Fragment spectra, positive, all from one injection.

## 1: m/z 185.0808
110.036 5
111.008 7
125.060 40 C7H9O2+ loss of C2H4O2
139.003 17
153.055 100 C8H9O3+ loss of CH4O
154.063 28 C8H10O3+•
157.013 5
170.057 9
185.081 35 C9H13O4+ precursor
-> Neutral formula C9H12O4 ([M+H]+); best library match 3,4,5-Trimethoxyphenol, SMILES COc1cc(O)cc(OC)c1OC. It comes off at 138 s.

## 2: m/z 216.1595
55.055 16 C4H7+
57.034 4 C3H5O+
67.055 4 C5H7+
69.070 5 C5H9+
70.066 5 C4H8N+
79.054 5 C6H7+
81.070 8 C6H9+
82.065 8 C5H8N+
83.086 25 C6H11+
84.081 8 C5H10N+
86.097 11 C5H12N+
93.070 5 C7H9+
95.086 18 C7H11+
97.101 9 C7H13+
105.070 5 C8H9+
107.086 10 C8H11+
109.101 7 C8H13+
125.096 8 C8H13O+ loss of C3H9NO2
126.091 39 C7H12NO+ loss of C4H10O2
133.101 15
134.105 4
135.117 10
136.120 4
137.124 4
137.133 7 C10H17+ loss of CH5NO3
141.055 4
143.118 7
151.112 14 C10H15O+ loss of CH7NO2
152.143 16 C10H18N+ loss of CH2O2 + H2O
153.091 5 C9H13O2+ loss of C2H9NO
161.097 4
170.118 8 C9H16NO2+ loss of C2H6O
179.107 10
180.138 67 C11H18NO+ loss of 2 H2O
198.149 16 C11H20NO2+ loss of H2O
216.160 100 C11H22NO3+ precursor
-> The ion is C11H22NO3+. It comes off at 134 s.

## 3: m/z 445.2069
86.097 4
95.049 6 C6H7O+
105.070 4 C8H9+
111.044 16 C6H7O2+
119.086 6 C9H11+
145.101 5 C11H13+
147.080 6 C10H11O+
155.107 5
159.081 7 C11H11O+
159.117 7 C12H15+
175.075 11 C11H11O2+
187.112 7 C13H15O+
189.091 5 C12H13O2+
193.086 23 C11H13O3+
199.112 9 C14H15O+
211.112 6 C15H15O+
217.123 8 C14H17O2+
229.122 6 C15H17O2+
247.133 21 C15H19O3+
265.143 100 C15H21O4+
266.147 5
-> C21H32O10, [M+H]+, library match (level 2). SMILES C(=CC1(O)C2(C)COC1(C)CC(OC1OC(CO)C(O)C(O)C1O)C2)C(C)=CC(=O)O No standard was run, so an isomer is possible. It comes off at 127 s.

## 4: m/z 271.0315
92.050 20 C6H6N+ (*c1ccc(N)cc1)
108.044 33 C6H6NO+
156.011 100 C6H6NO2S+ (*S(=O)(=O)c1ccc(N)cc1)
271.032 9 C9H11N4O2S2+ precursor
-> [M+H]+, C9H10N4O2S2, Cc1nnc(NS(=O)(=O)c2ccc(N)cc2)s1, sulfamethizole [level 2] No standard was run, so an isomer is possible. It comes off at 130 s.

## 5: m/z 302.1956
55.055 6 C4H7+
70.066 3 C4H8N+
83.049 4 C5H7O+
84.081 7 C5H10N+
86.097 9 C5H12N+
93.070 2 C7H9+
100.076 11 C5H10NO+
101.060 14 C5H9O2+
112.076 48 C6H10NO+
121.101 2
140.071 40 C7H10NO2+
143.118 9
149.096 5 C10H13O+
166.123 5 C10H16NO+
171.113 2
184.133 15 C10H18NO2+
202.144 4 C10H20NO3+
220.170 2 C14H22NO+ loss of CH6O4
238.180 6 C14H24NO2+ loss of CH2O2 + H2O
248.163 3
257.181 2
266.175 28 C15H24NO3+ loss of 2 H2O
302.196 100 C15H28NO5+ precursor
-> Likely formula C15H27NO5 ([M+H]+, ion C15H28NO5+). It comes off at 132 s.

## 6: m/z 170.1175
55.055 33 C4H7+
67.055 32 C5H7+
69.070 24 C5H9+
71.050 26 C4H7O+ loss of C5H9NO
79.055 23 C6H7+ loss of C3H9NO2
81.070 34 C6H9+ loss of C3H7NO2
83.086 33 C6H11+ loss of C3H5NO2
85.065 64 C5H9O+ loss of C4H7NO
93.070 29 C7H9+ loss of C2H7NO2
95.086 67 C7H11+ loss of C2H5NO2
97.065 23 C6H9O+ loss of C3H7NO
97.101 42 C7H13+ loss of C2H3NO2
99.044 13 C5H7O2+ loss of C4H9N
105.070 13 C8H9+ loss of CH7NO2
107.086 54 C8H11+ loss of CH5NO2
109.065 17 C7H9O+ loss of C2H7NO
109.101 30 C8H13+ loss of CH3NO2
110.060 92 C6H8NO+ loss of C3H8O
110.097 32 C7H12N+ loss of C2H4O2
111.044 12 C6H7O2+ loss of C3H9N
111.081 12 C7H11O+ loss of C2H5NO
123.081 22 C8H11O+ loss of CH5NO
123.117 12
124.112 17 C8H14N+ loss of CH2O2
125.096 50 C8H13O+ loss of CH3NO
127.112 21 C8H15O+ loss of HNCO
133.101 18
135.081 17 C9H11O+ loss of H2O + NH3
138.091 99 C8H12NO+ loss of CH4O
140.107 59 C8H14NO+ loss of CH2O
141.055 16
142.123 16 C8H16NO+ loss of CO
151.076 12
151.112 12
153.091 16 C9H13O2+ loss of NH3
170.118 100 C9H16NO2+ precursor
-> The ion is C9H16NO2+. It comes off at 131 s.

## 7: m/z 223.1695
67.055 12 C5H7+
81.070 55 C6H9+
83.086 4 C6H11+
93.070 10 C7H9+
95.086 100 C7H11+
99.080 4 C6H11O+
107.086 36 C8H11+
109.101 37 C8H13+
121.101 11
123.081 4 C8H11O+
123.117 30 C9H15+
149.096 4 C10H13O+ loss of C4H10O
163.148 30 C12H19+ loss of C2H4O2
177.164 6 C13H21+ loss of CH2O2
187.148 9 C14H19+ loss of 2 H2O
205.159 10 C14H21O+ loss of H2O
223.169 28 C14H23O2+ precursor
-> The ion is C14H23O2+. It comes off at 130 s.

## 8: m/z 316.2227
70.066 9 C4H8N+
72.081 5 C4H10N+
84.081 29 C5H10N+
86.097 100 C5H12N+
98.097 32 C6H12N+
116.071 5 C5H10NO2+
126.092 10 C7H12NO+
128.107 5 C7H14NO+
130.086 4 C6H12NO2+
132.102 8 C6H14NO2+
142.086 5 C7H12NO2+
157.134 98 C8H17N2O+
180.102 8
185.129 30 C9H17N2O2+
201.123 31 C9H17N2O3+
202.127 5
211.075 8
245.186 4 C12H25N2O3+ loss of C3H5NO
279.137 9
280.141 5
300.122 6
-> Likely formula C15H29N3O4 ([M+H]+, ion C15H30N3O4+). It comes off at 140 s.
Possible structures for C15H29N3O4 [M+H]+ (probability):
  Ala-Ile-Ile, CCC(C)C(NC(=O)C(NC(=O)C(C)N)C(C)CC)C(=O)O, p=8%
  Ala-Ile-Leu, CCC(C)C(NC(=O)C(C)N)C(=O)NC(CC(C)C)C(=O)O, p=6%
  Ala-Leu-Ile, CCC(C)C(NC(=O)C(CC(C)C)NC(=O)C(C)N)C(=O)O, p=5%
  Ala-Leu-Leu, CC(C)CC(NC(=O)C(CC(C)C)NC(=O)C(C)N)C(=O)O, p=3%
  other, p=78%

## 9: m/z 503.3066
86.097 4
87.044 9 C4H7O2+
89.060 100 C4H9O2+ (*CCOCCO)
133.086 54
177.112 10 C8H17O4+ (*CCOCCOCCOCCO)
-> [M+H]+, C22H46O12, OCCOCCOCCOCCOCCOCCOCCOCCOCCOCCOCCO, undecaethylene glycol [level 2]. It comes off at 138 s.

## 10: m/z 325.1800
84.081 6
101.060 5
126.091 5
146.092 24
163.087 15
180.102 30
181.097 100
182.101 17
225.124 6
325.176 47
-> No confident match or formula. It comes off at 130 s.

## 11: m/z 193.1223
91.054 10 C7H7+
105.070 19 C8H9+ loss of C4H8O2
107.086 16 C8H11+ loss of C4H6O2
119.086 12 C9H11+ loss of C3H6O2
121.101 4
131.086 7 C10H11+ loss of C2H6O2
133.101 100
134.105 4
146.060 4
147.080 6 C10H11O+ loss of C2H6O
147.117 54
151.112 4 C10H15O+ loss of C2H2O
157.101 5 C12H13+ loss of 2 H2O
165.128 9 C11H17O+ loss of CO
175.112 16 C12H15O+ loss of H2O
193.122 23 C12H17O2+ precursor
-> The ion is C12H17O2+. It comes off at 131 s.

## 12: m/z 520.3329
87.044 8 C4H7O2+
89.060 100 C4H9O2+ (*CCOCCO)
133.086 62
177.112 17 C8H17O4+ (*CCOCCOCCOCCO)
503.306 5 C22H47O12+ loss of NH3
-> undecaethylene glycol, C22H46O12, [M+NH4]+, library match (level 2). SMILES OCCOCCOCCOCCOCCOCCOCCOCCOCCOCCOCCO Regioisomers cannot be ruled out by MS2. It comes off at 138 s.

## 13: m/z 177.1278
55.055 5 C4H7+
56.965 5
58.066 8
67.055 9 C5H7+
69.070 4 C5H9+
79.054 14 C6H7+ loss of C6H10O
81.070 13 C6H9+ loss of C6H8O
91.054 37 C7H7+ loss of C5H10O
93.070 23 C7H9+ loss of C5H8O
95.049 4 C6H7O+ loss of C6H10
95.086 8 C7H11+ loss of C5H6O
105.070 14 C8H9+ loss of C4H8O
107.086 19 C8H11+ loss of C4H6O
109.023 4
114.033 8
116.031 8
117.070 13 C9H9+ loss of C3H8O
119.049 24 C8H7O+ loss of C4H10
119.086 8 C9H11+ loss of C3H6O
121.101 8
123.039 24
131.086 48 C10H11+ loss of C2H6O
132.044 4
133.101 100
134.105 5
135.065 4
135.081 5 C9H11O+ loss of C3H6
135.117 65
144.062 5
145.029 6
149.096 10 C10H13O+ loss of C2H4
149.133 18 C11H17+ loss of CO
159.081 22
159.117 29 C12H15+ loss of H2O
177.127 60 C12H17O+ precursor
-> The ion is C12H17O+. It comes off at 134 s.

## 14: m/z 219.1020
84.081 5
91.054 4 C7H7+
95.085 5 C7H11+
119.086 10 C9H11+
129.070 13 C10H9+ loss of C3H6O3
131.086 27 C10H11+ loss of C3H4O3
137.096 10 C9H13O+ loss of C4H2O2
141.070 13 C11H9+ loss of C2H6O3
149.060 6 C9H9O2+ loss of C4H6O
150.059 5
157.065 16 C11H9O+ loss of C2H6O2
158.073 5
159.081 28 C11H11O+ loss of C2H4O2
159.117 8
161.096 4 C11H13O+ loss of C2H2O2
163.076 6 C10H11O2+ loss of C3H4O
165.091 4 C10H13O2+ loss of C3H2O
167.070 4 C9H11O3+ loss of C4H4
169.065 10 C12H9O+ loss of CH6O2
170.073 4
173.132 7
174.068 36 C11H10O2+•
175.075 10 C11H11O2+ loss of C2H4O
177.055 18 C10H9O3+ loss of C3H6
186.068 9
189.091 95 C12H13O2+ loss of CH2O
190.095 5
191.070 55 C11H11O3+ loss of C2H4
191.106 8 C12H15O2+ loss of CO
201.091 35 C13H13O2+ loss of H2O
201.128 5
209.081 11
219.102 100 C13H15O3+ precursor
-> The ion is C13H15O3+. It comes off at 139 s.

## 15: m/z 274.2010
55.055 11 C4H7+
56.050 2 C3H6N+
69.070 3 C5H9+
70.065 5 C4H8N+
72.081 3 C4H10N+
81.070 2 C6H9+
83.049 3 C5H7O+
83.086 7 C6H11+
84.081 13 C5H10N+
86.097 5 C5H12N+
93.070 3 C7H9+
95.086 3 C7H11+
100.076 5 C5H10NO+
101.060 16 C5H9O2+
102.091 2 C5H12NO+
108.081 2 C7H10N+
112.076 10 C6H10NO+
116.071 3 C5H10NO2+
126.091 13 C7H12NO+
130.065 2 C9H8N+
130.086 6 C6H12NO2+
133.101 2
150.091 2 C9H12NO+
156.139 8 C9H18NO+
168.102 3
172.112 7 C12H14N+
174.149 6 C9H20NO2+
180.102 2
210.185 5 C13H24NO+ loss of CH2O2 + H2O
215.127 4 C11H19O4+ loss of C3H9N
229.134 5
238.180 13 C14H24NO2+ loss of 2 H2O
239.128 2
256.190 3 C14H26NO3+ loss of H2O
257.129 3
274.201 100 C14H28NO4+ precursor
-> Likely formula C14H27NO4 ([M+H]+, ion C14H28NO4+). It comes off at 136 s.

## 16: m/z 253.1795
67.055 12 C5H7+
69.070 16 C5H9+
81.070 42 C6H9+
83.086 10 C6H11+
93.070 16 C7H9+
95.086 100 C7H11+
97.065 11 C6H9O+
99.080 7 C6H11O+
105.070 10 C8H9+
107.086 47 C8H11+
109.101 71 C8H13+
115.075 8 C6H11O2+
119.086 36 C9H11+
121.101 18
123.080 7 C8H11O+
123.117 21 C9H15+
133.101 23
135.117 21
137.096 7 C9H13O+
147.117 11
151.112 9 C10H15O+
152.071 11
159.117 7 C12H15+ loss of C3H10O3
161.133 7 C12H17+ loss of C3H8O3
163.148 15 C12H19+ loss of C3H6O3
173.133 25 C13H17+ loss of C2H8O3
175.112 9 C12H15O+ loss of C3H10O2
175.148 32 C13H19+ loss of C2H6O3
177.128 11 C12H17O+ loss of C3H8O2
189.164 16 C14H21+ loss of CH2O2 + H2O
191.143 33 C13H19O+ loss of C2H6O2
199.148 14 C15H19+ loss of 3 H2O
205.159 9 C14H21O+ loss of CH4O2
217.159 29 C15H21O+ loss of 2 H2O
223.170 54 C14H23O2+ loss of CH2O
235.169 89 C15H23O2+ loss of H2O
-> Likely formula C15H24O3 ([M+H]+, ion C15H25O3+). It comes off at 130 s.

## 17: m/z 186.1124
83.086 10 C6H11+
126.091 100 C7H12NO+ loss of C2H4O2
186.113 33 C9H16NO3+ precursor
-> The ion is C9H16NO3+. It comes off at 136 s.

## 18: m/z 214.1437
55.055 16 C4H7+
83.086 39 C6H11+
95.086 4 C7H11+
97.065 4 C6H9O+
126.091 100 C7H12NO+ loss of C4H8O2
135.117 7
178.122 5 C11H16NO+ loss of 2 H2O
196.133 17 C11H18NO2+ loss of H2O
214.144 12 C11H20NO3+ precursor
-> The ion is C11H20NO3+. It comes off at 140 s.

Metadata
Acquired on: Q Exactive
Study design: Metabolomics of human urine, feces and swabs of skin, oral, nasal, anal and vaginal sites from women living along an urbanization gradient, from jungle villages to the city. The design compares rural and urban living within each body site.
Method: C18 positive ESI, Q Exactive
Run type: blank
Project: Amerindians UrbanizationGradient
Keywords: feces, urine, skin, urban
